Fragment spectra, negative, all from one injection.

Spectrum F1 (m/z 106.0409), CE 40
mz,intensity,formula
62.999,1,
63.939,1,
64.019,10,C4H2N- loss of CH2N2
65.014,16,C3HN2- loss of C2H3N
92.085,1,
106.041,100,precursor
Call: Ion C5H4N3-, likely [M-H]- of C5H5N3; structure open. Confidence 0.98. RT 12.8 min.
Chance of each structure for C5H5N3 [M-H]-: 2-(1-aminoethylidene)propanedinitrile, CC(N)=C(C#N)C#N: 0.06; CC(CC#N)=NC#N (in silico): 0.05; something else: 0.89

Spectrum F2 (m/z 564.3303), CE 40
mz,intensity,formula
78.958,8,O3P-
152.996,2,
242.081,2,
279.234,100,C18H31O2-
504.310,21,C25H47NO7P- loss of C2H4O2
Call: LPC 18:2, C26H50NO7P, [M+HCOO]-; lysophosphatidylcholine by its class-specific fragments. RT 13.0 min.

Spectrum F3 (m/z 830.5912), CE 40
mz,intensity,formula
78.959,13,O3P-
92.084,16,
141.964,2,
144.138,2,
168.043,3,
198.179,2,
279.234,100,C18H31O2-
281.247,3,
283.265,45,C18H35O2-
477.100,2,
484.822,2,
658.165,2,
707.136,2,
770.571,30,C43H81NO8P- loss of C2H4O2
Call: Fragments are those of a phosphatidylcholine. Mass fits PC 18:0_18:2, C44H84NO8P, as [M+HCOO]-. RT 13.2 min.

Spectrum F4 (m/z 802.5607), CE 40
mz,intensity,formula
60.940,6,
78.959,11,O3P-
92.082,8,
92.086,16,
112.104,7,
255.233,31,C16H31O2-
279.234,100,
432.230,7,C24H35NO4P-
440.286,8,
523.328,8,
649.459,8,
698.964,8,
733.353,9,
733.521,9,
742.542,9,
Call: Lipid: PC 16:0_18:2 (C42H80NO8P, [M+HCOO]-). RT 12.3 min.

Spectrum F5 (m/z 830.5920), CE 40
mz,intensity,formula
72.099,5,
73.919,4,
78.959,10,O3P-
92.084,17,
279.234,100,
283.265,36,C18H35O2-
288.164,5,
468.047,5,
505.348,6,
770.568,27,
825.515,7,
Call: Head-group and chain ions give phosphatidylcholine: PC 18:0_18:2, C44H84NO8P, [M+HCOO]-. Chain lengths come from the fragments; sn-positions and double-bond positions are open. RT 12.4 min.

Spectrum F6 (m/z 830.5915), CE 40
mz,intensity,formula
64.937,2,
64.971,3,
78.959,17,O3P-
92.082,18,
92.088,5,
150.074,3,
168.043,4,C4H11NO4P-
174.964,3,
218.876,3,
251.295,3,
279.234,100,
283.265,45,C18H35O2-
770.572,32,C43H81NO8P- loss of C2H4O2
Call: Head-group and chain ions give phosphatidylcholine: PC 18:0_18:2, C44H84NO8P, [M+HCOO]-. RT 13.0 min.

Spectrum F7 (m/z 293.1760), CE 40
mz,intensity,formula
92.084,12,
97.099,11,
106.039,13,
163.112,12,C11H15O-
191.188,13,
192.115,54,C12H16O2-•
220.148,94,C14H20O2-•
221.155,100,C14H21O2- loss of C3H4O2
236.105,49,C13H16O4-•
249.186,15,C16H25O2- loss of CO2
293.174,18,precursor
Call: Precursor ion composition C17H25O4-; no structure assigned. RT 12.3 min.

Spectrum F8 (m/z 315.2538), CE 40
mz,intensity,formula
91.021,2,
92.084,8,
105.859,1,
113.097,6,C7H13O-
127.143,1,
150.918,1,
155.144,2,C10H19O-
199.134,2,C11H19O3-
262.269,1,
265.260,1,
297.245,13,C18H33O3- loss of H2O
313.238,7,
315.254,100,precursor
Call: Ion C18H35O4-, likely [M-H]- of C18H36O4; structure open. Confidence 0.95. RT 12.7 min.
Chance of each structure for C18H36O4 [M-H]-: 11,12-dihydroxyoctadecanoic acid, CCCCCCC(O)C(O)CCCCCCCCCC(=O)O: 0.37; 11,14-dihydroxyoctadecanoic acid, CCCCC(O)CCC(O)CCCCCCCCCC(=O)O: 0.04; something else: 0.59

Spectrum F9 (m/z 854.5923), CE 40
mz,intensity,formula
78.959,47,O3P-
92.081,35,
92.087,44,
112.999,9,
228.104,8,C14H14NO2-
283.265,100,C18H35O2-
303.233,97,C20H31O2-
426.335,8,C21H49NO5P-
535.380,10,
554.776,9,
794.573,79,
Call: [M+HCOO]- of PC 18:0_20:4, C46H84NO8P (rule-based lipid annotation). RT 12.9 min.

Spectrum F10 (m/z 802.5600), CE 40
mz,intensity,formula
56.058,4,
62.037,4,
70.011,4,
78.959,20,O3P-
92.084,9,
255.233,34,C16H31O2-
279.207,4,
279.234,100,C18H31O2-
397.171,5,
465.989,5,
617.781,5,
742.540,22,C41H77NO8P- loss of C2H4O2
Call: Level 3: PC 16:0_18:2 | C42H80NO8P | [M+HCOO]-. RT 12.6 min.

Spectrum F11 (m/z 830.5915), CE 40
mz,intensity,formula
78.959,13,O3P-
168.043,3,
279.233,100,C18H31O2-
283.265,45,C18H35O2-
770.570,32,C43H81NO8P- loss of C2H4O2
Call: Lipid: PC 18:0_18:2 (C44H84NO8P, [M+HCOO]-). RT 12.6 min.

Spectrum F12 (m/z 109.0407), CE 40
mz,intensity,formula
56.000,8,
67.029,100,C3H3N2- loss of C2H2O
79.989,9,
82.030,13,C4H4NO- loss of HCN
92.083,18,
109.040,20,precursor
Call: Ion C5H5N2O-, likely [M-H]- of C5H6N2O; structure open. Confidence 0.97. RT 12.3 min.
Chance of each structure for C5H6N2O [M-H]-: N-[(Z)-2-cyanoethenyl]acetamide, CC(=O)NC=CC#N: 0.43; N-(1-cyanoethenyl)acetamide, C=C(C#N)NC(C)=O: 0.08; something else: 0.49

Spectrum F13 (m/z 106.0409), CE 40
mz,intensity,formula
64.019,8,C4H2N- loss of CH2N2
65.014,8,C3HN2- loss of C2H3N
92.081,2,
92.087,4,
106.041,100,precursor
Call: Ion C5H4N3-, likely [M-H]- of C5H5N3; structure open. Confidence 0.96. RT 12.9 min.
Chance of each structure for C5H5N3 [M-H]-: 2-(1-aminoethylidene)propanedinitrile, CC(N)=C(C#N)C#N: 0.06; CC(CC#N)=NC#N (in silico): 0.05; something else: 0.89

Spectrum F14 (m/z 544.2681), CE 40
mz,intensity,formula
78.958,85,O3P-
92.085,4,
96.969,5,H2O4P-
112.142,3,
152.996,100,C3H6O5P-
171.005,3,
457.238,14,
473.825,3,
Call: [M-H]- of LPS 20:4, C26H44NO9P. Confidence 0.96. RT 12.7 min.

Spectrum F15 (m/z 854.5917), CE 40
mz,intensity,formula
78.959,44,O3P-
92.082,55,
283.266,87,
303.232,100,C20H31O2-
387.323,12,
478.387,10,
713.526,14,C43H71NO7-•
720.924,11,
794.570,68,C45H81NO8P- loss of C2H4O2
Call: [M+HCOO]- of PC 18:0_20:4, C46H84NO8P (rule-based lipid annotation). RT 12.7 min.

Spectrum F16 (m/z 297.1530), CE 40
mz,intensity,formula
92.082,5,
112.129,3,
183.012,88,C8H7O3S-
184.020,8,
197.028,6,C9H9O3S-
297.154,100,precursor
Call: Ion C16H25O3S-, likely [M-H]- of C16H26O3S; structure open. Confidence 0.99. RT 12.9 min.
Chance of each structure for C16H26O3S [M-H]-: 4-decan-3-ylbenzenesulfonic acid, CCCCCCCC(CC)c1ccc(S(=O)(=O)O)cc1: 0.19; 4-decan-2-ylbenzenesulfonic acid, CCCCCCCCC(C)c1ccc(S(=O)(=O)O)cc1: 0.07; 4-decylbenzenesulfonic acid, CCCCCCCCCCc1ccc(S(=O)(=O)O)cc1: 0.05; 4-decan-5-ylbenzenesulfonic acid, CCCCCC(CCCC)c1ccc(S(=O)(=O)O)cc1: 0.04; C10-LAS, CCCCCCC(CCC)c1ccc(S(=O)(=O)O)cc1: 0.04; something else: 0.61

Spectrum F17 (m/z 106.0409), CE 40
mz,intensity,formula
64.019,12,C4H2N- loss of CH2N2
65.014,15,C3HN2- loss of C2H3N
75.046,1,
92.081,1,
92.086,2,
106.041,100,precursor
Call: Ion C5H4N3-, likely [M-H]- of C5H5N3; structure open. Confidence 0.98. RT 13.1 min.
Chance of each structure for C5H5N3 [M-H]-: 2-(1-aminoethylidene)propanedinitrile, CC(N)=C(C#N)C#N: 0.06; CC(CC#N)=NC#N (in silico): 0.05; something else: 0.89

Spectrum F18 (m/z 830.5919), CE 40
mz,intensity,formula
62.893,3,
68.986,3,
70.962,3,
78.959,22,O3P-
92.081,5,
92.086,6,
279.234,100,C18H31O2-
281.250,3,
283.265,49,C18H35O2-
737.240,4,
770.574,39,
788.380,3,
Call: phosphatidylcholine; PC 18:0_18:2; C44H84NO8P; [M+HCOO]-. Chain lengths come from the fragments; sn-positions and double-bond positions are open. RT 12.8 min.

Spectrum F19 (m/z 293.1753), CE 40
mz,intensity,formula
92.082,20,
220.147,30,C14H20O2-•
221.155,100,C14H21O2- loss of C3H4O2
227.007,15,
236.105,28,C13H16O4-•
Call: Ion C17H25O4-, likely [M-H]- of C17H26O4; structure open. Confidence 0.99. RT 12.5 min.
Chance of each structure for C17H26O4 [M-H]-: CC(C)(C)C1=CC(O)(CCC(=O)O)C=C(C(C)(C)C)C1=O: 0.13; CCOC(=O)C1=CC(O)(C(C)(C)C)C(=O)C(C(C)(C)C)=C1: 0.03; something else: 0.84

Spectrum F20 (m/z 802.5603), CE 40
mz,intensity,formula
78.959,17,O3P-
92.084,3,
130.941,3,
134.094,2,
168.043,3,
185.810,3,
213.963,3,
224.069,4,
236.966,3,
242.144,3,
255.233,36,C16H31O2-
279.234,100,C18H31O2-
664.821,3,
723.121,3,
742.542,26,C41H77NO8P- loss of C2H4O2
Call: PC 16:0_18:2, C42H80NO8P, [M+HCOO]-; phosphatidylcholine by its class-specific fragments. Chain lengths come from the fragments; sn-positions and double-bond positions are open. RT 13.0 min.

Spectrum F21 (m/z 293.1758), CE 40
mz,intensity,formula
82.983,12,
96.960,12,
136.090,100,C9H12O-•
185.153,13,
192.116,50,C12H16O2-•
193.159,86,C13H21O-
220.147,15,C14H20O2-•
221.155,21,C14H21O2- loss of C3H4O2
236.107,17,
249.186,20,C16H25O2- loss of CO2
Call: Ion formula C17H25O4-; adduct and structure open. Confidence 1.00. RT 13.1 min.

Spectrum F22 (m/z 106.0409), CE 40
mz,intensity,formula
50.918,1,
64.019,11,C4H2N- loss of CH2N2
65.014,13,C3HN2- loss of C2H3N
82.893,1,
92.087,3,
106.041,100,precursor
Call: Ion C5H4N3-, likely [M-H]- of C5H5N3; structure open. Confidence 0.98. RT 12.4 min.
Chance of each structure for C5H5N3 [M-H]-: 2-(1-aminoethylidene)propanedinitrile, CC(N)=C(C#N)C#N: 0.06; CC(CC#N)=NC#N (in silico): 0.05; something else: 0.89

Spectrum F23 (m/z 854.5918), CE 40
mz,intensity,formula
78.958,20,O3P-
92.084,100,
159.081,8,C11H11O-
283.265,53,C18H35O2-
303.232,49,
348.928,9,
357.169,10,C14H30O8P-
452.094,9,
794.575,39,
Call: [M+HCOO]- of PC 18:0_20:4, C46H84NO8P (rule-based lipid annotation). Chain lengths come from the fragments; sn-positions and double-bond positions are open. RT 12.5 min.

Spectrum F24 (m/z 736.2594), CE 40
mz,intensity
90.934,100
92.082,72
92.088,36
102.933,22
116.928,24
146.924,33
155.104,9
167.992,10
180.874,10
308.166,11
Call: No annotation. RT 13.1 min.

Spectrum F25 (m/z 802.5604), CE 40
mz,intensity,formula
68.906,3,
78.959,14,O3P-
92.083,22,
92.979,3,
255.233,35,C16H31O2-
279.205,4,
279.234,100,C18H31O2-
409.667,3,
657.365,3,
742.540,18,C41H77NO8P- loss of C2H4O2
Call: phosphatidylcholine; PC 16:0_18:2; C42H80NO8P; [M+HCOO]-. RT 12.8 min.

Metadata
Organism: Canis lupus familiaris
MS platform: Thermo Q Exactive Orbitrap
Preparation in this study: Serum (100 µL) precipitated with 8:1:1 acetonitrile:methanol:acetone, dried, reconstituted in 0.1% formic acid; reversed-phase C18-PFP UHPLC, Q Exactive Orbitrap, positive and negative ESI separate injections.
Run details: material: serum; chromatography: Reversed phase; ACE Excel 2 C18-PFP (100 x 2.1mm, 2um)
Dataset: Canine Diabetes - Preliminary Evaluation of Testing Methods
Repository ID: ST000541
